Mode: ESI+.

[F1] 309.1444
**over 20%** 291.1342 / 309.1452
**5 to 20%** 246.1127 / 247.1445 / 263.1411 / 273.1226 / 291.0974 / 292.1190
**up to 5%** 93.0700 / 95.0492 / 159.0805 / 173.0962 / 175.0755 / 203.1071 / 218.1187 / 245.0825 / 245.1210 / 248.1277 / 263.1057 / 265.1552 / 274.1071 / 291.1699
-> Composition C15H21N2O5+; not identified further. Retention 2.6 min.
Assigned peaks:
  309.1452 C15H21N2O5+ precursor
  292.1190 C15H18NO5+ (loss of NH3)
  291.1342 C15H19N2O4+ (loss of H2O)
  274.1071 C15H16NO4+ (loss of H2O + NH3)
  273.1226 C15H17N2O3+ (loss of 2 H2O)
  265.1552 C14H21N2O3+ (loss of CO2)
  248.1277 C14H18NO3+ (loss of CH3NO2)
  247.1445 C14H19N2O2+ (loss of CH2O3)
  246.1127 C14H16NO3+ (loss of CH5NO2)
  218.1187 C13H16NO2+ (loss of C2H5NO3)
  203.1071 C13H15O2+
  175.0755 C11H11O2+
  173.0962 C12H13O+
  159.0805 C11H11O+
  95.0492 C6H7O+
  93.0700 C7H9+

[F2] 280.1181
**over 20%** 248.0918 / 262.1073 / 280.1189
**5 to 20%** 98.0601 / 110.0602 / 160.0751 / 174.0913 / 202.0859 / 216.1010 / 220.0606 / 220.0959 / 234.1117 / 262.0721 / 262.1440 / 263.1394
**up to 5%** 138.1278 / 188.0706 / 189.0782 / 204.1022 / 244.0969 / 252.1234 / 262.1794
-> Composition C14H18NO5+; not identified further. Retention 2.6 min.
Assigned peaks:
  280.1189 C14H18NO5+ precursor
  262.1073 C14H16NO4+ (loss of H2O)
  252.1234 C13H18NO4+ (loss of CO)
  248.0918 C13H14NO4+ (loss of CH4O)
  244.0969 C14H14NO3+ (loss of 2 H2O)
  234.1117 C13H16NO3+ (loss of CH2O2)
  220.0606 C11H10NO4+ (loss of C3H8O)
  204.1022 C12H14NO2+ (loss of C2H4O3)
  202.0859 C12H12NO2+ (loss of C2H6O3)
  188.0706 C11H10NO2+ (loss of C3H8O3)
  174.0913 C11H12NO+
  160.0751 C10H10NO+
  110.0602 C6H8NO+
  98.0601 C5H8NO+

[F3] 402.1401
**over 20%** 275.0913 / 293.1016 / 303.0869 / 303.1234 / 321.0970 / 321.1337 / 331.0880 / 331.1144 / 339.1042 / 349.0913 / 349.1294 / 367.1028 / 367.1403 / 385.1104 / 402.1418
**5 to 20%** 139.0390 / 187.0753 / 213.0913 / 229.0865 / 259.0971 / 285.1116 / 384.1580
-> Likely formula C17H20O10 ([M+NH4]+, ion C17H24NO10+). Retention 2.7 min.
Assigned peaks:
  402.1418 C17H24NO10+ precursor
  367.1028 C17H19O9+ (loss of H2O + NH3)
  349.0913 C17H17O8+ (loss of 2 H2O + NH3)
  321.0970 C16H17O7+ (loss of CH7NO3)
  303.0869 C16H15O6+ (loss of CH9NO4)
  293.1016 C15H17O6+
  275.0913 C15H15O5+
  259.0971 C15H15O4+
  229.0865 C14H13O3+
  213.0913 C14H13O2+
  187.0753 C12H11O2+
  139.0390 C7H7O3+

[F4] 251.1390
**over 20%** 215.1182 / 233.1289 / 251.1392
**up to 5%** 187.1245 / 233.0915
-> Composition C13H19N2O3+; not identified further. Retention 2.7 min.
Assigned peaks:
  251.1392 C13H19N2O3+ precursor
  233.1289 C13H17N2O2+ (loss of H2O)
  215.1182 C13H15N2O+ (loss of 2 H2O)

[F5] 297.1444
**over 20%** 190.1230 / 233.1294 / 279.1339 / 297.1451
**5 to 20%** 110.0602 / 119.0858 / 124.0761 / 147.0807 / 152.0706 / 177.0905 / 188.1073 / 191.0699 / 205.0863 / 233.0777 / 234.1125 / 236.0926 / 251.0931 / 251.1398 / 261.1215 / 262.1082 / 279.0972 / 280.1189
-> Composition C14H21N2O5+; not identified further. Retention 2.7 min.
Assigned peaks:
  297.1451 C14H21N2O5+ precursor
  280.1189 C14H18NO5+ (loss of NH3)
  279.1339 C14H19N2O4+ (loss of H2O)
  262.1082 C14H16NO4+ (loss of H2O + NH3)
  251.1398 C13H19N2O3+ (loss of CH2O2)
  236.0926 C12H14NO4+ (loss of C2H7NO)
  234.1125 C13H16NO3+ (loss of CH5NO2)
  233.1294 C13H17N2O2+ (loss of CH2O2 + H2O)
  205.0863 C12H13O3+ (loss of C2H8N2O2)
  191.0699 C11H11O3+
  190.1230 C12H16NO+
  188.1073 C12H14NO+
  177.0905 C11H13O2+
  152.0706 C8H10NO2+
  147.0807 C10H11O+
  124.0761 C7H10NO+
  119.0858 C9H11+
  110.0602 C6H8NO+

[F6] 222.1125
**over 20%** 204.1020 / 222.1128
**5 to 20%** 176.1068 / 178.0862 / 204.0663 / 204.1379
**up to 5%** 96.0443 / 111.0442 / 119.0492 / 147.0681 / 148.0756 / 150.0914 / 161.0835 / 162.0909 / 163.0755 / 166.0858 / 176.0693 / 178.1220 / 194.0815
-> Likely formula C12H15NO3 ([M+H]+, ion C12H16NO3+). Retention 2.8 min.
Assigned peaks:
  222.1128 C12H16NO3+ precursor
  204.1020 C12H14NO2+ (loss of H2O)
  194.0815 C10H12NO3+ (loss of C2H4)
  178.1220 C11H16NO+ (loss of CO2)
  178.0862 C10H12NO2+ (loss of C2H4O)
  176.1068 C11H14NO+ (loss of CH2O2)
  166.0858 C9H12NO2+ (loss of C3H4O)
  163.0755 C10H11O2+ (loss of C2H5NO)
  162.0909 C10H12NO+ (loss of C2H4O2)
  150.0914 C9H12NO+ (loss of C3H4O2)
  148.0756 C9H10NO+ (loss of C3H6O2)
  119.0492 C8H7O+
  111.0442 C6H7O2+
  96.0443 C5H6NO+

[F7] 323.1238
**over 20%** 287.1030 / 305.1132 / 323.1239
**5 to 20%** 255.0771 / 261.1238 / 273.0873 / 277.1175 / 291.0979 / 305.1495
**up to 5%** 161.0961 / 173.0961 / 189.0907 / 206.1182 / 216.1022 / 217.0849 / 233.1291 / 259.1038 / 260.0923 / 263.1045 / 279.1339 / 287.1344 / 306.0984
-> Likely formula C15H18N2O6 ([M+H]+, ion C15H19N2O6+). Retention 2.8 min.
Assigned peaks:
  323.1239 C15H19N2O6+ precursor
  306.0984 C15H16NO6+ (loss of NH3)
  305.1132 C15H17N2O5+ (loss of H2O)
  291.0979 C14H15N2O5+ (loss of CH4O)
  287.1030 C15H15N2O4+ (loss of 2 H2O)
  279.1339 C14H19N2O4+ (loss of CO2)
  277.1175 C14H17N2O4+ (loss of CH2O2)
  273.0873 C14H13N2O4+ (loss of CH6O2)
  261.1238 C14H17N2O3+ (loss of CH2O3)
  260.0923 C14H14NO4+ (loss of CH5NO2)
  255.0771 C14H11N2O3+ (loss of CH8O3)
  233.1291 C13H17N2O2+ (loss of C2H2O4)
  216.1022 C13H14NO2+
  206.1182 C12H16NO2+
  189.0907 C12H13O2+
  173.0961 C12H13O+
  161.0961 C11H13O+

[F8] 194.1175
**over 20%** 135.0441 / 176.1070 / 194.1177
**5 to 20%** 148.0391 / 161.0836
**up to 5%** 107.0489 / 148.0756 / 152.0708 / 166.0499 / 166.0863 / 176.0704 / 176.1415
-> Likely formula C11H15NO2 ([M+H]+, ion C11H16NO2+). Retention 2.8 min.
Assigned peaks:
  194.1177 C11H16NO2+ precursor
  176.1070 C11H14NO+ (loss of H2O)
  166.0863 C9H12NO2+ (loss of C2H4)
  161.0836 C10H11NO+•
  152.0708 C8H10NO2+ (loss of C3H6)
  148.0756 C9H10NO+ (loss of C2H6O)
  135.0441 C8H7O2+ (loss of C3H9N)
  107.0489 C7H7O+ (loss of C4H9NO)

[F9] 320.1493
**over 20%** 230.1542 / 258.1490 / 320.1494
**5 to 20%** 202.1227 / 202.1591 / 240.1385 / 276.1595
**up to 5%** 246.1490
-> Likely formula C17H21NO5 ([M+H]+, ion C17H22NO5+). Retention 2.9 min.
Assigned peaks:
  320.1494 C17H22NO5+ precursor
  276.1595 C16H22NO3+ (loss of CO2)
  258.1490 C16H20NO2+ (loss of CH2O3)
  246.1490 C15H20NO2+ (loss of C2H2O3)
  240.1385 C16H18NO+ (loss of CH4O4)
  230.1542 C15H20NO+ (loss of C2H2O4)
  202.1591 C14H20N+
  202.1227 C13H16NO+

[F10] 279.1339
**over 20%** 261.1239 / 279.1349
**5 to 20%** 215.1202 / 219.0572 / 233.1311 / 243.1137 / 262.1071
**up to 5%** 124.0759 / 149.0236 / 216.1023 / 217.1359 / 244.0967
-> Ion formula probably C14H19N2O4+. Retention 2.9 min.
Assigned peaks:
  279.1349 C14H19N2O4+ precursor
  262.1071 C14H16NO4+ (loss of NH3)
  261.1239 C14H17N2O3+ (loss of H2O)
  244.0967 C14H14NO3+ (loss of H2O + NH3)
  243.1137 C14H15N2O2+ (loss of 2 H2O)
  216.1023 C13H14NO2+ (loss of CH5NO2)
  149.0236 C8H5O3+
  124.0759 C7H10NO+

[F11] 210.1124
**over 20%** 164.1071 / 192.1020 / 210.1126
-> Likely formula C11H15NO3 ([M+H]+, ion C11H16NO3+). Retention 2.9 min.
Assigned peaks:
  210.1126 C11H16NO3+ precursor
  192.1020 C11H14NO2+ (loss of H2O)
  164.1071 C10H14NO+ (loss of CH2O2)

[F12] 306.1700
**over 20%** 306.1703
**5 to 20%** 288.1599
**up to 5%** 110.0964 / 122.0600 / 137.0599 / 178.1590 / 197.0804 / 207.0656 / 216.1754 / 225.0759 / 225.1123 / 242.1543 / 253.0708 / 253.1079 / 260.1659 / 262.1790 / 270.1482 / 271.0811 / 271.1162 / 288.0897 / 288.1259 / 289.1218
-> Composition C17H24NO4+; not identified further. Retention 2.9 min.
Assigned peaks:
  306.1703 C17H24NO4+ precursor
  288.1599 C17H22NO3+ (loss of H2O)
  270.1482 C17H20NO2+ (loss of 2 H2O)
  242.1543 C16H20NO+ (loss of CH2O2 + H2O)
  225.1123 C12H17O4+ (loss of C5H7N)
  216.1754 C15H22N+ (loss of C2H2O4)
  207.0656 C11H11O4+ (loss of C6H13N)
  197.0804 C10H13O4+
  178.1590 C12H20N+
  137.0599 C8H9O2+
  122.0600 C7H8NO+
  110.0964 C7H12N+

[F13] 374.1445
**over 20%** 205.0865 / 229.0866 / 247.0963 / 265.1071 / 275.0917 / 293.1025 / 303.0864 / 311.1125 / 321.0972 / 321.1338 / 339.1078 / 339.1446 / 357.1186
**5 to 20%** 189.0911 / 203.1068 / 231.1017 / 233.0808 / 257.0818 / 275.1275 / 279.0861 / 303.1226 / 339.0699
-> Composition C16H24NO9+; not identified further. Retention 2.9 min.
Assigned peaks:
  357.1186 C16H21O9+ (loss of NH3)
  339.1078 C16H19O8+ (loss of H2O + NH3)
  321.0972 C16H17O7+ (loss of 2 H2O + NH3)
  311.1125 C15H19O7+ (loss of CH5NO2)
  303.0864 C16H15O6+ (loss of H9NO3)
  293.1025 C15H17O6+ (loss of CH7NO3)
  279.0861 C14H15O6+ (loss of C2H9NO3)
  275.0917 C15H15O5+ (loss of CH9NO4)
  265.1071 C14H17O5+
  257.0818 C15H13O4+
  247.0963 C14H15O4+
  233.0808 C13H13O4+
  231.1017 C14H15O3+
  229.0866 C14H13O3+
  205.0865 C12H13O3+
  203.1068 C13H15O2+
  189.0911 C12H13O2+

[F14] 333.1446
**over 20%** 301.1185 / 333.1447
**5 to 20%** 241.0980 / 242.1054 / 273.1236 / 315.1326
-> Likely formula C17H20N2O5 ([M+H]+, ion C17H21N2O5+). Retention 2.9 min.
Assigned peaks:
  333.1447 C17H21N2O5+ precursor
  301.1185 C16H17N2O4+ (loss of CH4O)
  273.1236 C15H17N2O3+ (loss of C2H4O2)
  241.0980 C14H13N2O2+ (loss of C3H8O3)

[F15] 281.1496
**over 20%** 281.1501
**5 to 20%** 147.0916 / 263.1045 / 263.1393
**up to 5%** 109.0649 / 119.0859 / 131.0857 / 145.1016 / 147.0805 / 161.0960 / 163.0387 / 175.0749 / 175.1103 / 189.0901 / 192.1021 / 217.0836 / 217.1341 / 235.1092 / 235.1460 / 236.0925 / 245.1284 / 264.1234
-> Composition C14H21N2O4+; not identified further. Retention 3.0 min.
Assigned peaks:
  281.1501 C14H21N2O4+ precursor
  264.1234 C14H18NO4+ (loss of NH3)
  263.1393 C14H19N2O3+ (loss of H2O)
  245.1284 C14H17N2O2+ (loss of 2 H2O)
  236.0925 C12H14NO4+ (loss of C2H7N)
  217.1341 C13H17N2O+ (loss of CH2O2 + H2O)
  192.1021 C11H14NO2+ (loss of C3H7NO2)
  175.0749 C11H11O2+
  163.0387 C9H7O3+
  161.0960 C11H13O+
  147.0916 C9H11N2+
  147.0805 C10H11O+
  131.0857 C10H11+
  119.0859 C9H11+
  109.0649 C7H9O+

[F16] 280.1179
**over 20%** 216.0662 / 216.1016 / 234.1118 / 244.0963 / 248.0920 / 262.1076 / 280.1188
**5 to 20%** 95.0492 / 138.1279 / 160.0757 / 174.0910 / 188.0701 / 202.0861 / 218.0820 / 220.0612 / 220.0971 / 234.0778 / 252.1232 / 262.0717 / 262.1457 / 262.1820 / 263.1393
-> Composition C14H18NO5+; not identified further. Retention 3.0 min.
Assigned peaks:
  280.1188 C14H18NO5+ precursor
  262.1076 C14H16NO4+ (loss of H2O)
  252.1232 C13H18NO4+ (loss of CO)
  248.0920 C13H14NO4+ (loss of CH4O)
  244.0963 C14H14NO3+ (loss of 2 H2O)
  234.1118 C13H16NO3+ (loss of CH2O2)
  220.0971 C12H14NO3+ (loss of C2H4O2)
  220.0612 C11H10NO4+ (loss of C3H8O)
  218.0820 C12H12NO3+ (loss of C2H6O2)
  216.1016 C13H14NO2+ (loss of CH2O2 + H2O)
  216.0662 C12H10NO3+ (loss of C2H8O2)
  202.0861 C12H12NO2+ (loss of C2H6O3)
  188.0701 C11H10NO2+ (loss of C3H8O3)
  174.0910 C11H12NO+
  160.0757 C10H10NO+
  95.0492 C6H7O+

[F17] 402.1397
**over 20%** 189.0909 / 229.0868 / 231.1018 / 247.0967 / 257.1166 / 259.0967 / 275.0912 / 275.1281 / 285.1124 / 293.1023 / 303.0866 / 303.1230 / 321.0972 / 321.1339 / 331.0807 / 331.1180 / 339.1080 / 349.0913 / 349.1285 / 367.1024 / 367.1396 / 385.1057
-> Likely formula C17H20O10 ([M+NH4]+, ion C17H24NO10+). Retention 3.0 min.
Assigned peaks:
  367.1024 C17H19O9+ (loss of H2O + NH3)
  349.0913 C17H17O8+ (loss of 2 H2O + NH3)
  339.1080 C16H19O8+ (loss of CH5NO2)
  331.0807 C17H15O7+ (loss of H9NO3)
  321.0972 C16H17O7+ (loss of CH7NO3)
  303.0866 C16H15O6+ (loss of CH9NO4)
  293.1023 C15H17O6+
  275.1281 C16H19O4+
  275.0912 C15H15O5+
  259.0967 C15H15O4+
  257.1166 C16H17O3+
  247.0967 C14H15O4+
  231.1018 C14H15O3+
  229.0868 C14H13O3+
  189.0909 C12H13O2+

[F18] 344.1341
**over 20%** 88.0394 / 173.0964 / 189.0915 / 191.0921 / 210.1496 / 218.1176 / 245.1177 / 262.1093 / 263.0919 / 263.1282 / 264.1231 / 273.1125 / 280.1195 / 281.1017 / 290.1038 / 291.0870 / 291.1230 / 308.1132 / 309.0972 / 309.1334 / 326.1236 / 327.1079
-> Composition C15H22NO8+; not identified further. Retention 3.0 min.
Assigned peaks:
  327.1079 C15H19O8+ (loss of NH3)
  326.1236 C15H20NO7+ (loss of H2O)
  309.0972 C15H17O7+ (loss of H2O + NH3)
  308.1132 C15H18NO6+ (loss of 2 H2O)
  291.0870 C15H15O6+ (loss of 2 H2O + NH3)
  281.1017 C14H17O6+ (loss of CH5NO2)
  264.1231 C14H18NO4+ (loss of CH4O4)
  263.0919 C14H15O5+ (loss of CH7NO3)
  218.1176 C13H16NO2+
  210.1496 C12H20NO2+
  191.0921 C8H15O5+
  189.0915 C12H13O2+
  173.0964 C12H13O+
  88.0394 C3H6NO2+

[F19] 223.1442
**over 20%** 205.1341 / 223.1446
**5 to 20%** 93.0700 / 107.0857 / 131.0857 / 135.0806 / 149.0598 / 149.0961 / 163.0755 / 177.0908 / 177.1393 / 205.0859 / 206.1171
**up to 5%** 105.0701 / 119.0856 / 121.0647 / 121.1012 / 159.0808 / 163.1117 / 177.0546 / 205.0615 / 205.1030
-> Composition C12H19N2O2+; not identified further. Retention 3.1 min.
Assigned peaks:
  223.1446 C12H19N2O2+ precursor
  206.1171 C12H16NO2+ (loss of NH3)
  205.1341 C12H17N2O+ (loss of H2O)
  177.1393 C11H17N2+ (loss of CH2O2)
  177.0908 C11H13O2+ (loss of CH6N2)
  163.1117 C11H15O+ (loss of CH4N2O)
  163.0755 C10H11O2+ (loss of C2H8N2)
  159.0808 C11H11O+ (loss of CH8N2O)
  149.0961 C10H13O+ (loss of C2H6N2O)
  149.0598 C9H9O2+ (loss of C3H10N2)
  135.0806 C9H11O+ (loss of C3H8N2O)
  131.0857 C10H11+ (loss of C2H8N2O2)
  121.0647 C8H9O+
  119.0856 C9H11+
  107.0857 C8H11+
  105.0701 C8H9+
  93.0700 C7H9+

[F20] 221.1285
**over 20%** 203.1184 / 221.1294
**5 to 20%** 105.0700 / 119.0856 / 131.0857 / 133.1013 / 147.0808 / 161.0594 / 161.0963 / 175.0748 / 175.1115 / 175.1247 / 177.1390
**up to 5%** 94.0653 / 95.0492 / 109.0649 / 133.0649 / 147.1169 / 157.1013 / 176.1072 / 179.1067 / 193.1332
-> Likely formula C12H16N2O2 ([M+H]+, ion C12H17N2O2+). Retention 3.1 min.
Assigned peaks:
  221.1294 C12H17N2O2+ precursor
  203.1184 C12H15N2O+ (loss of H2O)
  193.1332 C11H17N2O+ (loss of CO)
  179.1067 C11H15O2+ (loss of CH2N2)
  177.1390 C11H17N2+ (loss of CO2)
  176.1072 C11H14NO+ (loss of CH3NO)
  175.0748 C11H11O2+ (loss of CH6N2)
  161.0963 C11H13O+ (loss of CH4N2O)
  161.0594 C10H9O2+ (loss of C2H8N2)
  147.1169 C11H15+ (loss of CH2N2O2)
  147.0808 C10H11O+ (loss of C2H6N2O)
  133.0649 C9H9O+ (loss of C3H8N2O)
  131.0857 C10H11+ (loss of C2H6N2O2)
  119.0856 C9H11+
  109.0649 C7H9O+
  105.0700 C8H9+
  95.0492 C6H7O+
  94.0653 C6H8N+

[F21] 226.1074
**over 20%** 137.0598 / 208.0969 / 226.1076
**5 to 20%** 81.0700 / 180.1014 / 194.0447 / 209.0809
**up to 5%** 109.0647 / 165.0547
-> Likely formula C11H15NO4 ([M+H]+, ion C11H16NO4+). Retention 3.2 min.
Assigned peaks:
  226.1076 C11H16NO4+ precursor
  209.0809 C11H13O4+ (loss of NH3)
  208.0969 C11H14NO3+ (loss of H2O)
  180.1014 C10H14NO2+ (loss of CH2O2)
  165.0547 C9H9O3+ (loss of C2H7NO)
  137.0598 C8H9O2+ (loss of C3H7NO2)
  109.0647 C7H9O+
  81.0700 C6H9+

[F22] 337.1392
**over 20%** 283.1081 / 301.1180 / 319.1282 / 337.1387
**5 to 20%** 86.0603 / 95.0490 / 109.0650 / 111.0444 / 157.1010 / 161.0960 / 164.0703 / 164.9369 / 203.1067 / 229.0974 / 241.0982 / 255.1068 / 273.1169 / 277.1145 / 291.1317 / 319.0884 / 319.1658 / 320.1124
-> Ion formula probably C16H21N2O6+. Retention 3.2 min.
Assigned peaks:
  337.1387 C16H21N2O6+ precursor
  320.1124 C16H18NO6+ (loss of NH3)
  319.1282 C16H19N2O5+ (loss of H2O)
  301.1180 C16H17N2O4+ (loss of 2 H2O)
  283.1081 C16H15N2O3+ (loss of 3 H2O)
  241.0982 C14H13N2O2+ (loss of C2H8O4)
  229.0974 C13H13N2O2+
  203.1067 C13H15O2+
  164.0703 C9H10NO2+
  161.0960 C11H13O+
  157.1010 C12H13+
  111.0444 C6H7O2+
  109.0650 C7H9O+
  95.0490 C6H7O+
  86.0603 C4H8NO+

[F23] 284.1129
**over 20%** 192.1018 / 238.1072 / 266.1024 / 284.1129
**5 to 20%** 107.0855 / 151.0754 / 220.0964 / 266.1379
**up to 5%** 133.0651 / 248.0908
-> Likely formula C13H17NO6 ([M+H]+, ion C13H18NO6+). Retention 3.2 min.
Assigned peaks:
  284.1129 C13H18NO6+ precursor
  266.1024 C13H16NO5+ (loss of H2O)
  238.1072 C12H16NO4+ (loss of CH2O2)
  220.0964 C12H14NO3+ (loss of CH2O2 + H2O)
  192.1018 C11H14NO2+ (loss of C2H4O4)
  151.0754 C9H11O2+
  133.0651 C9H9O+
  107.0855 C8H11+

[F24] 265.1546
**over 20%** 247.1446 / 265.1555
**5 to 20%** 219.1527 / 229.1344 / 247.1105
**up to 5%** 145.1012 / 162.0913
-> Composition C14H21N2O3+; not identified further. Retention 3.2 min.
Assigned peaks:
  265.1555 C14H21N2O3+ precursor
  247.1446 C14H19N2O2+ (loss of H2O)
  229.1344 C14H17N2O+ (loss of 2 H2O)
  162.0913 C10H12NO+

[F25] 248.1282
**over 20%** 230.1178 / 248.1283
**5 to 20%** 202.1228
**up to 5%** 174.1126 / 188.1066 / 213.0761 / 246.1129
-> Composition C14H18NO3+; not identified further. Retention 3.2 min.
Assigned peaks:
  248.1283 C14H18NO3+ precursor
  230.1178 C14H16NO2+ (loss of H2O)
  202.1228 C13H16NO+ (loss of CH2O2)
  188.1066 C12H14NO+ (loss of C2H4O2)

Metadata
Source given for the study: environmental samples
Acquired on: Q Exactive
Run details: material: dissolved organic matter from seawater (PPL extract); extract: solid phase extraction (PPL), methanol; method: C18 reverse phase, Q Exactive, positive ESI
Study: Lab ETNP 2017 and 2018
Tags: DOM, marine metabolomes
